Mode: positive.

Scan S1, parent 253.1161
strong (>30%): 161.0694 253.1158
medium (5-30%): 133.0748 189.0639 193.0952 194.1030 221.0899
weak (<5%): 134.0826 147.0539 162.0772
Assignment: Main product ions: 221.0899 C11H13N2O3+, 193.0952 C10H13N2O2+, 161.0694 C9H9N2O+. Ion formula C12H17N2O4+; adduct and structure open. Estimated probability 1.00. tR 4.7 min.

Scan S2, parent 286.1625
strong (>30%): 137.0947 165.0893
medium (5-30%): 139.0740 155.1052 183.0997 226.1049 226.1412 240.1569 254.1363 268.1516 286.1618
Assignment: Peaks explained: 165.0893 C10H13O2+, 139.0740 C8H11O2+, 137.0947 C9H13O+. Ion formula C14H24NO5+; adduct and structure open. Estimated probability 0.99. tR 4.8 min.

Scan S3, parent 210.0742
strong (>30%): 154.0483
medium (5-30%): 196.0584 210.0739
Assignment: Ion formula C10H12NO4+; adduct and structure open. Estimated probability 0.99. tR 4.8 min.

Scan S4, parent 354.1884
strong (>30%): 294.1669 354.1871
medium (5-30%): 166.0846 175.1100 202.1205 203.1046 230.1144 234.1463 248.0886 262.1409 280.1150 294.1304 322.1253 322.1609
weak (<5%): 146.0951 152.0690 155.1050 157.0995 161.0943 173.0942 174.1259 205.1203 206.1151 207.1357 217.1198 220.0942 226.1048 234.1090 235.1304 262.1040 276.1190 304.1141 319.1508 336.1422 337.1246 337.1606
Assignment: Fragments: 294.1669 C16H24NO4+, 262.1409 C15H20NO3+, 234.1463 C14H20NO2+, 202.1205 C13H16NO+. Ion formula C18H28NO6+; adduct and structure open. Estimated probability 0.99. tR 4.9 min.

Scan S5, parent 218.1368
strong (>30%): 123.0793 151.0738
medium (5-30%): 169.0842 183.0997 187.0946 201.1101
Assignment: Fragment formulas: 151.0738 C9H11O2+, 123.0793 C8H11O+. Ion formula C10H20NO4+; adduct and structure open. Estimated probability 1.00. tR 4.9 min.

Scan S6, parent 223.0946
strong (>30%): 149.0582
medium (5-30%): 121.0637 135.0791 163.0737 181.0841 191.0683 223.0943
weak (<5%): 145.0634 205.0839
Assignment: Fragments: 163.0737 C10H11O2+, 149.0582 C9H9O2+, 135.0791 C9H11O+. Ion formula C12H15O4+; adduct and structure open. Estimated probability 1.00. tR 5.0 min.

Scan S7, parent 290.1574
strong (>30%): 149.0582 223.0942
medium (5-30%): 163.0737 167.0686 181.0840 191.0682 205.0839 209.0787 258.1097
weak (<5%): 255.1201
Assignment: Assigned ions: 223.0942 C12H15O4+, 209.0787 C11H13O4+, 191.0682 C11H11O3+, 181.0840 C10H13O3+, 163.0737 C10H11O2+, 149.0582 C9H9O2+. Likely formula C13H20O6 ([M+NH4]+, ion C13H24NO6+). Estimated probability 0.99. tR 5.0 min.

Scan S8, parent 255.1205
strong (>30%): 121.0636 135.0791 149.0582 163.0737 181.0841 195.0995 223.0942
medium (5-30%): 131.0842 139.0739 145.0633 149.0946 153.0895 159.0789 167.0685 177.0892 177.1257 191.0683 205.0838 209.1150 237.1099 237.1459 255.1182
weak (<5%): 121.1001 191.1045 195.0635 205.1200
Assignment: Likely formula C13H18O5 ([M+H]+, ion C13H19O5+). Estimated probability 0.86. tR 5.0 min.

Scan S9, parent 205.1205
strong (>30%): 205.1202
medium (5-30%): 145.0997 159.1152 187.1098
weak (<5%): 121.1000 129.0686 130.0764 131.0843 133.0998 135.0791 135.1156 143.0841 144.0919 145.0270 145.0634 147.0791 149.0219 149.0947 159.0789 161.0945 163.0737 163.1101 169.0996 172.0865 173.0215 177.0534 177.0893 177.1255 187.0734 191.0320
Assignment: Peaks explained: 187.1098 C13H15O+, 159.1152 C12H15+. Ion formula C13H17O2+; adduct and structure open. Estimated probability 1.00. tR 5.1 min.

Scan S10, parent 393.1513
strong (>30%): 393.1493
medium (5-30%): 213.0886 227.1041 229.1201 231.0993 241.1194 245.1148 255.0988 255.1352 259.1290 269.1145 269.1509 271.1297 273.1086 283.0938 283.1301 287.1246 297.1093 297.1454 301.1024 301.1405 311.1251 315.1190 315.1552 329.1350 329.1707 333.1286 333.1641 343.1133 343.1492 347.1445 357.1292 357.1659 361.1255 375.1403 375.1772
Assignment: Peaks explained: 375.1403 C20H23O7+, 315.1190 C18H19O5+, 287.1246 C17H19O4+. Ion formula C20H25O8+; adduct and structure open. Estimated probability 1.00. tR 5.1 min.

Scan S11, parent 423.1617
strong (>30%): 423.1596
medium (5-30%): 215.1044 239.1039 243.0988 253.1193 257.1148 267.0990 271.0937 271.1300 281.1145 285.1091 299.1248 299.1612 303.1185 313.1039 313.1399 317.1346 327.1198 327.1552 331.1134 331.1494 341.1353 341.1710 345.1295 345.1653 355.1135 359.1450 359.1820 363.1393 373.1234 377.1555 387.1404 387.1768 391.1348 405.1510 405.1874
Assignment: Fragments: 405.1510 C21H25O8+, 391.1348 C20H23O8+, 373.1234 C20H21O7+, 345.1295 C19H21O6+, 327.1198 C19H19O5+, 299.1248 C18H19O4+. Likely formula C21H26O9 ([M+H]+, ion C21H27O9+). Estimated probability 0.88. tR 5.1 min.

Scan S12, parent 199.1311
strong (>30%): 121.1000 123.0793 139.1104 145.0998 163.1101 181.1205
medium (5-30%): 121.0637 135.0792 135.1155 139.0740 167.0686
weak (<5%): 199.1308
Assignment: Peaks explained: 123.0793 C8H11O+, 121.1000 C9H13+. Ion formula C11H19O3+; adduct and structure open. Estimated probability 1.00. tR 5.1 min.

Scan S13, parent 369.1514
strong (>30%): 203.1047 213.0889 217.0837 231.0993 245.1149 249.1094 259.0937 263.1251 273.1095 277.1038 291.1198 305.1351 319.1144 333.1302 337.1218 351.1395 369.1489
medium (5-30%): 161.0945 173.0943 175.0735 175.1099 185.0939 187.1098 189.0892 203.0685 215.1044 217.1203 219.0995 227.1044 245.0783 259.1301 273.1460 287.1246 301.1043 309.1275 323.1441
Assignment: Fragments: 291.1198 C16H19O5+, 273.1095 C16H17O4+, 245.1149 C15H17O3+, 231.0993 C14H15O3+. Likely formula C18H24O8 ([M+H]+, ion C18H25O8+). Estimated probability 0.88. tR 5.1 min.

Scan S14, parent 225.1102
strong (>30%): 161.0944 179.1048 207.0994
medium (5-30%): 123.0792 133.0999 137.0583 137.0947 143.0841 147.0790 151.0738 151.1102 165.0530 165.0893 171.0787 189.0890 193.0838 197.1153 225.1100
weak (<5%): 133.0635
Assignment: Fragments: 207.0994 C12H15O3+, 179.1048 C11H15O2+, 161.0944 C11H13O+. Ion formula C12H17O4+; adduct and structure open. Estimated probability 1.00. tR 5.2 min.

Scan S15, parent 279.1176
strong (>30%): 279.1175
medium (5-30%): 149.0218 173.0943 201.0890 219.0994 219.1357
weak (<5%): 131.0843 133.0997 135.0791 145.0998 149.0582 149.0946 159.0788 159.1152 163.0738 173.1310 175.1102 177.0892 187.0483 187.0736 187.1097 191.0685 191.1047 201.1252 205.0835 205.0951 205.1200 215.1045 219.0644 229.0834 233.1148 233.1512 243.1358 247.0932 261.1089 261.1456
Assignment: Ion formula C13H20NaO5+; adduct and structure open. This ion alone may not settle the call. Estimated probability 0.94. tR 5.2 min.

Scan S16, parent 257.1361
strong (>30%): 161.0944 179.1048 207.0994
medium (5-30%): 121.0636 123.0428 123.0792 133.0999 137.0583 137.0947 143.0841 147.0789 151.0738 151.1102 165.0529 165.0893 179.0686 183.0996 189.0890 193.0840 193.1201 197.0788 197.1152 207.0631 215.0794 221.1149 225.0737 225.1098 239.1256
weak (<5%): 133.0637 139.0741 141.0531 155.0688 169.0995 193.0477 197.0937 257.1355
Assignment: Peaks explained: 225.1098 C12H17O4+, 207.0994 C12H15O3+, 197.1152 C11H17O3+, 189.0890 C12H13O2+, 179.1048 C11H15O2+, 161.0944 C11H13O+. Likely formula C13H20O5 ([M+H]+, ion C13H21O5+). Estimated probability 0.86. tR 5.2 min.

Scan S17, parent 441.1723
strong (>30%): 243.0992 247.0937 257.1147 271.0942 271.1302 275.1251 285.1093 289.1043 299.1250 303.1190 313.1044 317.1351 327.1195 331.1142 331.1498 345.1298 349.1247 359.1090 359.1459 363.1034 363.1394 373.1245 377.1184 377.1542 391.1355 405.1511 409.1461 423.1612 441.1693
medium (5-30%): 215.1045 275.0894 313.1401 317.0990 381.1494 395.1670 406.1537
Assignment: Fragment formulas: 423.1612 C21H27O9+, 409.1461 C20H25O9+, 391.1355 C20H23O8+, 363.1394 C19H23O7+, 345.1298 C19H21O6+, 331.1142 C18H19O6+. Likely formula C21H28O10 ([M+H]+, ion C21H29O10+). Estimated probability 0.86. tR 5.2 min.

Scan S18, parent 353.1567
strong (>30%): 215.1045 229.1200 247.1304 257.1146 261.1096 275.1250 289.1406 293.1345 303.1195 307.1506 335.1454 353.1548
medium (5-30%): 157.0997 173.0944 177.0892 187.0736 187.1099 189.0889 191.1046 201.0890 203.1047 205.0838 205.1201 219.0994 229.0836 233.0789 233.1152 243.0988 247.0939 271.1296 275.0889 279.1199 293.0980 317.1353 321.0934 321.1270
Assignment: Assigned ions: 335.1454 C18H23O6+, 275.1250 C16H19O4+. Likely formula C18H24O7 ([M+H]+, ion C18H25O7+). Estimated probability 0.95. tR 5.2 min.

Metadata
Listed for the study as a whole: Synechococcus, environmental samples
Instrument: Orbitrap Fusion
Preparation in this study: Solid-phase extraction (PPL) of marine DOM; LC-MS/MS in positive mode on an Orbitrap Fusion.
Material: algal extract diluted in marine DOM
Method: positive mode MS2, Orbitrap Fusion
Dataset: DOM Interlab-LCMS 2021 - lab20
MassIVE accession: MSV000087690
